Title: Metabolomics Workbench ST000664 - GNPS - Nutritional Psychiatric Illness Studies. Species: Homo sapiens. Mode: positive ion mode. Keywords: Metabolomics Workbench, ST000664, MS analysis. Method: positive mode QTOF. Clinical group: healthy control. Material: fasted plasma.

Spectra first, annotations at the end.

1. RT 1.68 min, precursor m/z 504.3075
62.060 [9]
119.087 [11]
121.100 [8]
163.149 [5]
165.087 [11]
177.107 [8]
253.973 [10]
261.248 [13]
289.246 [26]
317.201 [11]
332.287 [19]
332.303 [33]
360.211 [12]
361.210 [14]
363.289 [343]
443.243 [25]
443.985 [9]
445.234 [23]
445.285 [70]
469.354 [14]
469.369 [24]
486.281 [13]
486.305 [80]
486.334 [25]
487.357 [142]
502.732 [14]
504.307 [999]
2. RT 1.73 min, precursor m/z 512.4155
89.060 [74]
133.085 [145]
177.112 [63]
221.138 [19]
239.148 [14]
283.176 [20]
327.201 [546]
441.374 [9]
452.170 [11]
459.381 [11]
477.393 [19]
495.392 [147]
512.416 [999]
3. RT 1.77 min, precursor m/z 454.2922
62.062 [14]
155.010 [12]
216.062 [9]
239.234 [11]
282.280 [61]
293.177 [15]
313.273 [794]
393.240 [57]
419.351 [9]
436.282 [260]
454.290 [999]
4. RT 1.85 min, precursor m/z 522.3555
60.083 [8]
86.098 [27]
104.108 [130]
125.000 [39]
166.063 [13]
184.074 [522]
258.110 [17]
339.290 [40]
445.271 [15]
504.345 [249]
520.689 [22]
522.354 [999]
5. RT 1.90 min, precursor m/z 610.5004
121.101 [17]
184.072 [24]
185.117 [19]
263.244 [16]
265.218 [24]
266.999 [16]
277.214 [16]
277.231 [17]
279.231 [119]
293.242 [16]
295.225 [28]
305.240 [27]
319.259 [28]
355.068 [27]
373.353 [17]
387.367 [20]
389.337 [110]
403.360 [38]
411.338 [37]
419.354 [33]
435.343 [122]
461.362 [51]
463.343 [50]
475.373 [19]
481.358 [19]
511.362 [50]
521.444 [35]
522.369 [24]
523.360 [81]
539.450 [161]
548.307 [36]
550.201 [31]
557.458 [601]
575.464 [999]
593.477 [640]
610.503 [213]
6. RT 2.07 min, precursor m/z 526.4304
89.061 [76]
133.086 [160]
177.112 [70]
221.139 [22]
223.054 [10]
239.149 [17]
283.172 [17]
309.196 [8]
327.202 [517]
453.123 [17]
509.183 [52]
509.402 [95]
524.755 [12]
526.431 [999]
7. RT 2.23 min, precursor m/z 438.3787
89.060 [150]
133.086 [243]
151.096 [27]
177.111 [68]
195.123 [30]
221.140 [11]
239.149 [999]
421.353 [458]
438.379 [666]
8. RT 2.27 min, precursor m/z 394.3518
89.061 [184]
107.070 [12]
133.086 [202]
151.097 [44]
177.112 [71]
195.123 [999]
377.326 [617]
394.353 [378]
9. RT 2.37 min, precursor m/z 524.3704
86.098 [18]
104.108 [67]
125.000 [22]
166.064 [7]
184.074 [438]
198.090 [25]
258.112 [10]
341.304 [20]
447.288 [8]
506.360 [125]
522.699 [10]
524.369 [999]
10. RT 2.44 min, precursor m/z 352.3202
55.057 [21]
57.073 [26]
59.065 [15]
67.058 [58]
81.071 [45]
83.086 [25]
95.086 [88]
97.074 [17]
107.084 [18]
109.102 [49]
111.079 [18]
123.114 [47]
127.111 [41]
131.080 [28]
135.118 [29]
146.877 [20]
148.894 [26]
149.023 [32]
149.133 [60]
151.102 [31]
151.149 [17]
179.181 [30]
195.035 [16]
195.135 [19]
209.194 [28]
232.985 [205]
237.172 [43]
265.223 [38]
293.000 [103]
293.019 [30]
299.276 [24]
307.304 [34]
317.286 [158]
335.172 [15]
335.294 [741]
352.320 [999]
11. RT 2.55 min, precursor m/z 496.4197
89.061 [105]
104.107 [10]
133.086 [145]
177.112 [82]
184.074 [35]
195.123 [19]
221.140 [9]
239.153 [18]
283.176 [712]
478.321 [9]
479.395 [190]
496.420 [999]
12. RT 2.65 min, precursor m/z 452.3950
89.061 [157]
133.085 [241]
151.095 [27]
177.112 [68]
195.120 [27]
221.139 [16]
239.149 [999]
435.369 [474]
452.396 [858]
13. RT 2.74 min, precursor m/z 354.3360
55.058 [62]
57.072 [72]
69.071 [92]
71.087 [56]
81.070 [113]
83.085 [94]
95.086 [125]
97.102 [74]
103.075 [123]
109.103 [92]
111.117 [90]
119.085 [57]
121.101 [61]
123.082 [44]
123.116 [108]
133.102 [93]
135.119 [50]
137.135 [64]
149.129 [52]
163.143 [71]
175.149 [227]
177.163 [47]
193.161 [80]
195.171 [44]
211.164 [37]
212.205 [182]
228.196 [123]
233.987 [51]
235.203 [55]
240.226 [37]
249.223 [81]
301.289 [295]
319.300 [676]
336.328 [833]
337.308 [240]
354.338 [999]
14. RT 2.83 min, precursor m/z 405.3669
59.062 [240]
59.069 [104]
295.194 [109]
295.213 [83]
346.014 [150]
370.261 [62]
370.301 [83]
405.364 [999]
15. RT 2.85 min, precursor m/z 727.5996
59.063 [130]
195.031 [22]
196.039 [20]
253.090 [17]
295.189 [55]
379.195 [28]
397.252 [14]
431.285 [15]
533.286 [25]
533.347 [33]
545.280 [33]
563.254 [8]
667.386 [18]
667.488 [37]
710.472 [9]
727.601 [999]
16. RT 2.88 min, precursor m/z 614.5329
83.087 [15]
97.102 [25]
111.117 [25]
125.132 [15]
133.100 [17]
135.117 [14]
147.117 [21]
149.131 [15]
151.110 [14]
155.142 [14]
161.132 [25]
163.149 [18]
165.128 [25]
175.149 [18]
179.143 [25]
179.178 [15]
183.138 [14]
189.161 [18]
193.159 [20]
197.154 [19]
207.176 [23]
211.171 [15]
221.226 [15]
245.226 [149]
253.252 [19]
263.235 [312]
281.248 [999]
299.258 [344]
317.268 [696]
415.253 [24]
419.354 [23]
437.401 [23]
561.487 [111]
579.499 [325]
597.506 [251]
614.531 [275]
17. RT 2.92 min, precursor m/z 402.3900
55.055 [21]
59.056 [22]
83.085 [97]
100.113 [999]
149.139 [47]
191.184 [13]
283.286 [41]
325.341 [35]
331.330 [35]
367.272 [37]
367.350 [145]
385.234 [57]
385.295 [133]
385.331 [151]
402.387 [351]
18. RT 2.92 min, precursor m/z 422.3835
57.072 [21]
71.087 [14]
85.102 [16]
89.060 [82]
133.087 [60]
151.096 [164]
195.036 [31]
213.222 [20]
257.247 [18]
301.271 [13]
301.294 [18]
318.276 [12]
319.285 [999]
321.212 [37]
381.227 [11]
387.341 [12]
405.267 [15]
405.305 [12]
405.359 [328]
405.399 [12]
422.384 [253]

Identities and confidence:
1 (504.3075): lysophosphatidylethanolamine; LPE 20:3; C25H46NO7P; [M+H]+. The chain is known only by its carbons and double bonds.
Annotated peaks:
  504.307 precursor
  445.234 C22H38O7P+ loss of C3H9N
  363.289 C23H39O3+
2 (512.4155): Ion C26H58NO8+, likely [M+NH4]+ of C26H54O8; structure open. Class: Organooxygen compounds.
Candidates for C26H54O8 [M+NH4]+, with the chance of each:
  Dodecylheptaglycol, CCCCCCCCCCCCOCCOCCOCCOCCOCCOCCOCCO (0.18)
  CCCCCCCCCCC(C)OCCOCCOCCOCCOCCOCCOCCO (in silico) (0.07)
  CCCCCCCC(CCCC)OCCOCCOCCOCCOCCOCCOCCO (0.06)
  something else (0.69)
Annotated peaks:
  512.416 precursor
  495.392 C26H55O8+ loss of NH3
  327.201 C14H31O8+
  177.112 C8H17O4+
  133.085 C6H13O3+
  89.060 C4H9O2+
3 (454.2922): [M+H]+ of LPE 16:0, C21H44NO7P (rule-based lipid annotation). Branching and the place of the chain on the backbone are not determined.
Annotated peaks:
  454.290 precursor
  436.282 C21H43NO6P+ loss of H2O
  393.240 C19H38O6P+ loss of C2H7NO
  313.273 C19H37O3+
  282.280 C18H36NO+
4 (522.3555): lysophosphatidylcholine; LPC 18:1; C26H52NO7P; [M+H]+.
Annotated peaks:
  522.354 precursor
  504.345 C26H51NO6P+ loss of H2O
  339.290 C21H39O3+
  184.074 C5H15NO4P+
  125.000 C2H6O4P+
  104.108 C5H14NO+
  86.098 C5H12N+
5 (610.5004): Ion C36H68NO6+, likely [M+NH4]+ of C36H64O6; structure open.
Annotated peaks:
  610.503 precursor
  593.477 C36H65O6+ loss of NH3
  575.464 C36H63O5+ loss of H2O + NH3
  557.458 C36H61O4+ loss of 2 H2O + NH3
  539.450 C36H59O3+ loss of H9NO3
  279.231 C18H31O2+
6 (526.4304): Ion C27H60NO8+, likely [M+NH4]+ of C27H56O8; structure open. Class: Organooxygen compounds.
Annotated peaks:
  526.431 precursor
  509.402 C27H57O8+ loss of NH3
  327.202 C14H31O8+
7 (438.3787): Ion C23H52NO6+, likely [M+NH4]+ of C23H48O6; structure open. Class: Organooxygen compounds.
Candidates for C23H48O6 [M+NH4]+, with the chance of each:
  2-[2-[2-[2-(2-tridecoxyethoxy)ethoxy]ethoxy]ethoxy]ethanol, CCCCCCCCCCCCCOCCOCCOCCOCCOCCO (0.16)
  CCCCCCCCCCCC(C)OCCOCCOCCOCCOCCO (in silico) (0.08)
  CC(C)CC(C)CCCC(C)CCOCCOCCOCCOCCOCCO (0.03)
  something else (0.73)
Annotated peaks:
  438.379 precursor
  421.353 C23H49O6+ loss of NH3
  239.149 C10H23O6+
8 (394.3518): Ion C21H48NO5+, likely [M+NH4]+ of C21H44O5; structure open. Class: Organooxygen compounds.
Candidates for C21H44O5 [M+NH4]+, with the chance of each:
  2-[2-[2-(2-tridecoxyethoxy)ethoxy]ethoxy]ethanol, CCCCCCCCCCCCCOCCOCCOCCOCCO (0.26)
  2-[2-[2-[2-(11-methyldodecoxy)ethoxy]ethoxy]ethoxy]ethanol, CC(C)CCCCCCCCCCOCCOCCOCCOCCO (0.03)
  something else (0.71)
Annotated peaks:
  394.353 precursor
  377.326 C21H45O5+ loss of NH3
  195.123 C8H19O5+
  151.097 C6H15O4+
9 (524.3704): [M+H]+ of LPC 18:0, C26H54NO7P (rule-based lipid annotation).
Annotated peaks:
  524.369 precursor
  506.360 C26H53NO6P+ loss of H2O
  341.304 C21H41O3+
  198.090 C6H17NO4P+
  184.074 C5H15NO4P+
  125.000 C2H6O4P+
  104.108 C5H14NO+
  86.098 C5H12N+
10 (352.3202): Composition C22H42NO2+; not identified further.
Annotated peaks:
  352.320 precursor
  335.294 C22H39O2+ loss of NH3
  317.286 C22H37O+ loss of H2O + NH3
  149.133 C11H17+
  127.111 C8H15O+
  109.102 C8H13+
  95.086 C7H11+
  81.071 C6H9+
11 (496.4197): Ion C26H58NO7+, likely [M+NH4]+ of C26H54O7; structure open. Class: Organooxygen compounds.
Candidates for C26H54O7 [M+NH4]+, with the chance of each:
  3,6,9,12,15,18-Hexaoxadotriacontan-1-ol, CCCCCCCCCCCCCCOCCOCCOCCOCCOCCOCCO (0.30)
  CCCCCCCCCCCCC(C)OCCOCCOCCOCCOCCOCCO (in silico) (0.07)
  something else (0.63)
Annotated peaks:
  496.420 precursor
  479.395 C26H55O7+ loss of NH3
  283.176 C12H27O7+
12 (452.3950): Ion C24H54NO6+, likely [M+NH4]+ of C24H50O6; structure open. Class: Organooxygen compounds.
Candidates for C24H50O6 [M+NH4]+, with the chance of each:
  CCCCCCCCCCCCCCOCCOCCOCCOCCOCCO (0.43)
  CCCCCCCCCCCCC(C)OCCOCCOCCOCCOCCO (in silico) (0.05)
  something else (0.52)
Annotated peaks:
  452.396 precursor
  435.369 C24H51O6+ loss of NH3
  239.149 C10H23O6+
13 (354.3360): Composition C22H44NO2+; not identified further.
Annotated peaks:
  354.338 precursor
  336.328 C22H42NO+ loss of H2O
  319.300 C22H39O+ loss of H2O + NH3
  301.289 C22H37+ loss of 2 H2O + NH3
  228.196 C13H26NO2+
  177.163 C13H21+
  175.149 C13H19+
  133.102 C10H13+
  121.101 C9H13+
  119.085 C9H11+
  111.117 C8H15+
  103.075 C5H11O2+
  97.102 C7H13+
  95.086 C7H11+
  83.085 C6H11+
  81.070 C6H9+
14 (405.3669): No confident match or formula.
15 (727.5996): No annotation.
16 (614.5329): Ion C36H72NO6+, likely [M+NH4]+ of C36H68O6; structure open.
Annotated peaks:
  614.531 precursor
  597.506 C36H69O6+ loss of NH3
  579.499 C36H67O5+ loss of H2O + NH3
  561.487 C36H65O4+ loss of 2 H2O + NH3
  317.268 C18H37O4+
  299.258 C18H35O3+
  281.248 C18H33O2+
  245.226 C18H29+
17 (402.3900): Not annotated.
18 (422.3835): Ion C23H52NO5+, likely [M+NH4]+ of C23H48O5; structure open. Class: Organooxygen compounds.
Annotated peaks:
  422.384 precursor
  405.359 C23H49O5+ loss of NH3
  319.285 C18H39O4+
  151.096 C6H15O4+
